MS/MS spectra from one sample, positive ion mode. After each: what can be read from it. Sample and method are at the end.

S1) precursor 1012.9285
573.4866		1 [C37H65O4+]
599.5073		2
601.5130		10 [C39H69O4+]
627.5301		1 [C41H71O4+]
629.5491		1 [C41H73O4+]
685.6119		1 [C45H81O4+]
687.6262		1 [C45H83O4+]
711.6315		1 [C47H83O4+]
713.6376		12 [C47H85O4+]
715.6554		13 [C47H87O4+]
741.6840		1
995.9018		5 [C65H119O6+ loss of NH3]
1012.9251		100 [precursor]
ID: [M+NH4]+ of TG 62:4, C65H118O6 (rule-based lipid annotation). Only the total of carbons and double bonds is known. Observed at 684 s.

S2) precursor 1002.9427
575.4971		1
603.5346		15 [C39H71O4+]
617.5367		1
701.6435		2 [C46H85O4+]
703.6585		29 [C46H87O4+]
705.6734		2 [C46H89O4+]
729.6818		1
731.7053		1
985.9122		1
1002.9424		100 [precursor]
ID: triacylglycerol; TG 61:2; C64H120O6; [M+NH4]+. Observed at 705 s.

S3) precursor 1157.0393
573.4879		1
575.4998		4
577.5158		6
599.5034		1
601.5156		16
603.5326		16
605.5485		2
855.7429		4 [C55H99O6+]
857.7559		17 [C55H101O6+]
859.7789		2
865.7515		1 [C53H101O8+]
883.7738		20 [C57H103O6+]
885.7918		1
1140.0186		4 [C73H135O8+ loss of NH3]
1157.0403		100 [precursor]
ID: Ion C73H138NO8+, likely [M+NH4]+ of C73H134O8; structure open. Likely class: Glycerolipids. Estimated probability 0.97. Observed at 685 s.
Ranked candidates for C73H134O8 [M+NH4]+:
  CCCCCC=CCC=CCCCCCCCC(=O)OC(COC(=O)CCCCCCCC=CCCCCCCCC)COC(=O)CCCCCC(CCCCCCCCCCC)OC(=O)CCCCCCCCCCCCCCC (in silico): 6%
  CCCCCC=CCC=CCCCCCCCC(=O)OC(COC(=O)CCCCCCCC=CCCCCCCCC)COC(=O)CCCCCCCC(CCCCCCCCC)OC(=O)CCCCCCCCCCCCCCC (in silico): 5%
  CCCCCC=CCC=CCCCCCCCC(=O)OC(COC(=O)CCCCCCCC=CCCCCCCCC)COC(=O)CCCC(CCCCCCCCCCCCC)OC(=O)CCCCCCCCCCCCCCC (in silico): 3%
  other: 86%

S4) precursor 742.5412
184.0697		2
269.2299		3
287.2339		11
305.2505		1
341.3044		14 [C21H41O3+]
343.2677		3
421.2773		11
441.2394		3
469.3518		2
579.5392		2
601.5114		8
627.5311		100
627.5794		3
725.4658		5
725.5161		28
725.5450		3
725.5815		4
742.5415		77 [precursor]
ID: Composition C41H77NO8P+; not identified further. Likely class: Glycerophospholipids. Estimated probability 0.95. Observed at 689 s.

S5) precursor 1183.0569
575.5013		1
577.5194		1
599.5024		2
601.5175		15
603.5324		15
605.5460		2
627.5287		1
629.5455		1
855.7363		1
865.7635		1
881.7560		3 [C57H101O6+]
883.7723		29 [C57H103O6+]
885.7889		4 [C57H105O6+]
909.7896		3 [C59H105O6+]
911.8127		1
1166.0265		4 [C75H137O8+ loss of NH3]
1183.0558		100 [precursor]
ID: Ion C75H140NO8+, likely [M+NH4]+ of C75H136O8; structure open. Likely class: Glycerolipids. Estimated probability 0.94. Observed at 685 s.

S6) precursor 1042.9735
575.5027		3 [C37H67O4+]
603.5336		12 [C39H71O4+]
631.5672		1
715.6595		1
743.6897		27 [C49H91O4+]
745.7062		2 [C49H93O4+]
769.7053		1 [C51H93O4+]
771.7202		3 [C51H95O4+]
908.7766		1
1025.9512		2 [C67H125O6+ loss of NH3]
1042.9708		100 [precursor]
ID: Tentative composition C67H128NO6+. Observed at 711 s.

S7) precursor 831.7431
245.2310		1
265.2405		1
311.2650		1
313.2700		2
549.4843		18 [C35H65O4+]
549.5533		1
551.5044		23 [C35H67O4+]
562.5541		1
575.5016		37 [C37H67O4+]
577.5192		14 [C37H69O4+]
577.6072		1
603.5328		3 [C39H71O4+]
690.6385		5
690.6692		3
813.6957		1
813.7338		2 [C53H97O5+ loss of H2O]
813.7651		2
831.7309		100
ID: Ion C53H99O6+, likely [M+H]+ of C53H98O6; structure open. Likely class: Glycerolipids. Estimated probability 0.96. Observed at 623 s.

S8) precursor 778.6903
479.4075		11 [C30H55O4+]
481.4241		11 [C30H57O4+]
491.4081		3 [C31H55O4+]
505.4252		11 [C32H57O4+]
507.4404		6 [C32H59O4+]
519.4396		5 [C33H59O4+]
521.4528		3 [C33H61O4+]
522.5179		5
533.4556		4 [C34H61O4+]
535.4719		3 [C34H63O4+]
561.4855		6 [C36H65O4+]
563.5051		3 [C36H67O4+]
575.5040		7 [C37H67O4+]
577.5201		4 [C37H69O4+]
589.5143		4 [C38H69O4+]
603.5383		5
743.6207		9
778.6907		100 [precursor]
ID: Composition C48H92NO6+; not identified further. Likely class: Glycerolipids. Estimated probability 1.00. Observed at 585 s.

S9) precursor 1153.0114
261.2195		1 [C18H29O+]
571.4664		2
573.4879		5
575.5015		6
577.5178		2
597.4872		3
599.5029		13
601.5157		11
603.5281		3
835.7190		1 [C55H95O5+]
853.7254		21 [C55H97O6+]
855.7422		17 [C55H99O6+]
857.7590		1 [C55H101O6+]
879.7442		18 [C57H99O6+]
881.7534		13 [C57H101O6+]
1087.8077		1
1135.9828		4 [C73H131O8+ loss of NH3]
1153.0072		100 [precursor]
ID: Ion C73H134NO8+, likely [M+NH4]+ of C73H130O8; structure open. Likely class: Glycerolipids. Estimated probability 0.98. Observed at 662 s.

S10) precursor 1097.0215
573.4894		2
601.5189		12
797.7396		14 [C53H97O4+]
799.7546		13 [C53H99O4+]
825.7723		3 [C55H101O4+]
1061.9884		1
1079.9934		4 [C71H131O6+ loss of NH3]
1093.5155		1
1097.0206		100 [precursor]
ID: Ion C71H134NO6+, likely [M+NH4]+ of C71H130O6; structure open. Likely class: Glycerolipids. Estimated probability 0.98. Observed at 740 s.

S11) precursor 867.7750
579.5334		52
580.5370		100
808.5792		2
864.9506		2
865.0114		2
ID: Tentative composition C55H104NaO5+. Observed at 661 s.

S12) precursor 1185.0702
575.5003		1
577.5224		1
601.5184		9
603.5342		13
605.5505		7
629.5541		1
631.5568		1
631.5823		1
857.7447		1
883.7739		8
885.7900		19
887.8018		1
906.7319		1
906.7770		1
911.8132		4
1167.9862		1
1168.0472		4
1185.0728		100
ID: Not annotated. Observed at 698 s.

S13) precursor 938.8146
102.1275		1
591.5300		15 [C38H71O4+]
593.5236		1 [C41H69O2+]
593.5634		3 [C42H73O+]
615.5288		2 [C40H71O4+]
617.5426		4
617.5850		1 [C41H77O3+]
623.5297		1
639.5333		3 [C42H71O4+]
641.5399		1
651.5184		3 [C42H69NO4+•]
651.5383		3 [C39H73NO6+•]
653.5596		1
856.7421		13 [C54H98NO6+ loss of C6H10]
856.7762		4 [C55H102NO5+ loss of C5H6O]
921.7791		2
921.8106		2 [C60H107NO5+•]
938.8149		100 [precursor]
ID: Composition C60H108NO6+; not identified further. Likely class: Glycerolipids. Estimated probability 0.99. Observed at 634 s.

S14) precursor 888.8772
265.2506		1
533.5285		2
547.5449		1
561.5593		2
575.5040		2
587.5743		2
589.5148		11
589.5900		59 [C40H77O2+]
591.5314		5 [C38H71O4+]
591.6054		7 [C40H79O2+]
601.5185		5
603.5339		6
615.6055		2
617.6211		10 [C42H81O2+]
703.6546		2 [C46H87O4+]
871.7803		1
871.8456		3 [C58H111O4+ loss of NH3]
888.8641		100 [precursor]
ID: Formula only (level 4): C58H110O4, [M+NH4]+. Observed at 703 s.

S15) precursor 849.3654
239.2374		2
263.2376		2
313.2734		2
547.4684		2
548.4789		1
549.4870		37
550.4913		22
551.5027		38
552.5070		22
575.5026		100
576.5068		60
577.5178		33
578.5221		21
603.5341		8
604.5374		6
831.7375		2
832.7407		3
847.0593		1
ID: Unknown. Observed at 624 s.

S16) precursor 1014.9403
575.5039		1
601.5193		17 [C39H69O4+]
629.5489		1 [C41H73O4+]
715.6594		17 [C47H87O4+]
717.6735		17 [C47H89O4+]
743.6813		1
997.9127		3 [C65H121O6+ loss of NH3]
1014.9426		100 [precursor]
ID: [M+NH4]+ of TG 62:3, C65H120O6 (rule-based lipid annotation). Sum composition; the individual chains are not resolved. Observed at 700 s.

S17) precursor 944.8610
573.4893		1 [C37H65O4+]
575.4916		1
601.5159		14 [C39H69O4+]
603.5307		3 [C39H71O4+]
615.5338		1 [C40H71O4+]
617.5483		5 [C40H73O4+]
619.5625		1 [C40H75O4+]
629.5432		2
631.5609		5 [C41H75O4+]
643.5629		1 [C42H75O4+]
645.5803		20 [C42H77O4+]
647.5942		15 [C42H79O4+]
659.5985		1
671.6016		1
673.6165		2
909.8315		1
927.8356		4 [C60H111O6+ loss of NH3]
944.8591		100 [precursor]
ID: triacylglycerol; TG 57:3; C60H110O6; [M+NH4]+. Observed at 662 s.

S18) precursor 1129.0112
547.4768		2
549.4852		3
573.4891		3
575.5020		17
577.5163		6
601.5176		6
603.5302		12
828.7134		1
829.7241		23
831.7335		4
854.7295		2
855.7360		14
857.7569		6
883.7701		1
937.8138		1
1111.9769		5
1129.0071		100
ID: No annotation. Observed at 665 s.

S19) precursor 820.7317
184.0725		1
521.4539		9 [C33H61O4+]
523.4687		7 [C33H63O4+]
547.4715		20 [C35H63O4+]
547.5403		3 [C37H71O2+]
548.4498		1
549.4833		22 [C35H65O4+]
549.5684		3
561.5724		1
575.5013		16 [C37H67O4+]
577.5195		3 [C37H69O4+]
603.5382		2
640.6232		1
761.6475		1
762.6049		3
803.7308		1
803.8099		2
820.7347		100 [precursor]
ID: Ion C51H98NO6+, likely [M+NH4]+ of C51H94O6; structure open. Likely class: Glycerolipids. Estimated probability 0.96. Observed at 669 s.

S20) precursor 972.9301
88.1130		1
603.5359		10 [C39H71O4+]
645.6171		2
647.6290		1
671.6355		2
673.6489		82 [C45H85O3+]
675.6645		6 [C45H87O3+]
699.6622		2
955.9035		11 [C63H119O5+ loss of NH3]
972.9241		100 [precursor]
ID: C63H122NO5+ fits the precursor and fragments; [M+NH4]+ of C63H118O5. Structure not assigned. Observed at 707 s.

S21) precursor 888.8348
561.5250		1 [C37H69O3+]
563.5378		2 [C37H71O3+]
573.4819		2
575.5007		2 [C37H67O4+]
587.5374		7 [C39H71O3+]
589.5527		93 [C39H73O3+]
591.5684		75 [C39H75O3+]
601.5151		16
603.5309		14 [C39H71O4+]
615.5684		5 [C41H75O3+]
617.5817		8 [C41H77O3+]
629.5480		1
643.5998		1
871.8092		25
888.8257		100 [precursor]
ID: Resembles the [M+NH4]+ spectrum of TG 56:2 (m/z 932.8641); the precursor differs by -C2H4O. So [M+NH4]+ of C57H106O5. The link is tentative. Observed at 661 s.

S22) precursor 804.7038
505.4232		10 [C32H57O4+]
507.4384		17 [C32H59O4+]
519.4402		7 [C33H59O4+]
522.5224		4 [C34H68NO2+]
531.4395		4 [C34H59O4+]
533.4543		13 [C34H61O4+]
535.4711		2 [C34H63O4+]
545.4539		6 [C35H61O4+]
547.4700		8 [C35H63O4+]
549.4827		6 [C35H65O4+]
559.4692		6 [C36H63O4+]
561.4855		7 [C36H65O4+]
573.4846		6 [C37H65O4+]
575.5026		5 [C37H67O4+]
587.4996		7 [C38H67O4+]
601.5164		7 [C39H69O4+]
787.6797		4 [C50H91O6+ loss of NH3]
804.7066		100 [precursor]
ID: Composition C50H94NO6+; not identified further. Likely class: Glycerolipids. Estimated probability 0.99. Observed at 588 s.

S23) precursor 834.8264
184.0692		1
257.2467		1
533.5408		1
535.4809		1
535.5429		43 [C36H71O2+]
549.4872		1
561.4819		3
561.5573		50 [C38H73O2+]
563.5001		2
563.5737		7 [C38H75O2+]
575.4998		2
589.5931		2 [C40H77O2+]
591.5929		1
747.4655		1
747.5004		2
775.5834		1
817.8035		3 [C54H105O4+ loss of NH3]
834.8235		100 [precursor]
ID: Tentative composition C54H108NO4+. Estimated probability 0.63. Observed at 687 s.

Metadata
Source: Mus musculus
Strain: C57BL/6
Treatment: high-fat diet, diet reversed to control
Material: sciatic nerve
Time: 24 weeks of age
Project: Metabolomics Workbench ST000676 - GNPS - Effect of high fat diet and streptozotocin treatment on neuropathy
